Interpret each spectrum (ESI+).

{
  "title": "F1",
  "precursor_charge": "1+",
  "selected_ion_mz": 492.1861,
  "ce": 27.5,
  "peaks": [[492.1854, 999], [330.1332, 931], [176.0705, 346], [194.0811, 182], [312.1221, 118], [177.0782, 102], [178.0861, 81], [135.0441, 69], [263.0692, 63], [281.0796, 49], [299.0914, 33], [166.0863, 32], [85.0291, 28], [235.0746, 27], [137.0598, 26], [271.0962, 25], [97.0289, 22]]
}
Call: Composition C24H30NO10+; not identified further. Likely class: Organooxygen compounds.
Assigned peaks: m/z 135.0441 C8H7O2+; m/z 176.0705 C10H10NO2+; m/z 177.0782 C10H11NO2+•; m/z 178.0861 C10H12NO2+; m/z 194.0811 C10H12NO3+; m/z 312.1221 C18H18NO4+ loss of C6H12O6; m/z 330.1332 C18H20NO5+ loss of C6H10O5; m/z 492.1854 C24H30NO10+ precursor

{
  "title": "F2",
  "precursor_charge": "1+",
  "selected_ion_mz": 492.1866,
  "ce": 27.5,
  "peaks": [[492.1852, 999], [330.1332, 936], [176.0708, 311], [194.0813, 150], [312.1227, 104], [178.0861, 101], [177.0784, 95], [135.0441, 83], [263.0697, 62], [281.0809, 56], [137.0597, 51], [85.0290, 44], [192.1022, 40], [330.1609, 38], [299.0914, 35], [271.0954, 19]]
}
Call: Likely formula C24H29NO10 ([M+H]+, ion C24H30NO10+). Likely class: Organooxygen compounds.
Assigned peaks: m/z 85.0290 C4H5O2+; m/z 135.0441 C8H7O2+; m/z 137.0597 C8H9O2+; m/z 176.0708 C10H10NO2+; m/z 177.0784 C10H11NO2+•; m/z 178.0861 C10H12NO2+; m/z 192.1022 C11H14NO2+; m/z 194.0813 C10H12NO3+; m/z 263.0697 C17H11O3+; m/z 281.0809 C17H13O4+; m/z 312.1227 C18H18NO4+ loss of C6H12O6; m/z 330.1332 C18H20NO5+ loss of C6H10O5; m/z 492.1852 C24H30NO10+ precursor

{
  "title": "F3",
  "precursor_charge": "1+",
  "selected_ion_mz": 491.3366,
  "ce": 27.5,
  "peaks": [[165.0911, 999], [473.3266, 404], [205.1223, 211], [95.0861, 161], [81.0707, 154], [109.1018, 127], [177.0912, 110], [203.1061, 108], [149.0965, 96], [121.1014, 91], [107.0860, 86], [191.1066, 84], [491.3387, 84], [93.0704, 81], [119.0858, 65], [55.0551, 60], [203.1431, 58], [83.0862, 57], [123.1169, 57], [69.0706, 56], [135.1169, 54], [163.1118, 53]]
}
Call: Level 4: C29H47O6+.
Assigned peaks: m/z 55.0551 C4H7+; m/z 69.0706 C5H9+; m/z 81.0707 C6H9+; m/z 83.0862 C6H11+; m/z 93.0704 C7H9+; m/z 95.0861 C7H11+; m/z 107.0860 C8H11+; m/z 109.1018 C8H13+; m/z 119.0858 C9H11+; m/z 121.1014 C9H13+; m/z 123.1169 C9H15+; m/z 135.1169 C10H15+; m/z 149.0965 C10H13O+; m/z 163.1118 C11H15O+; m/z 165.0911 C10H13O2+; m/z 177.0912 C11H13O2+; m/z 191.1066 C12H15O2+; m/z 203.1061 C13H15O2+; m/z 203.1431 C14H19O+; m/z 205.1223 C13H17O2+; m/z 473.3266 C29H45O5+ loss of H2O; m/z 491.3387 C29H47O6+ precursor

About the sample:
Study organism: Coptis chinensis
Acquired on: Q Exactive
Project: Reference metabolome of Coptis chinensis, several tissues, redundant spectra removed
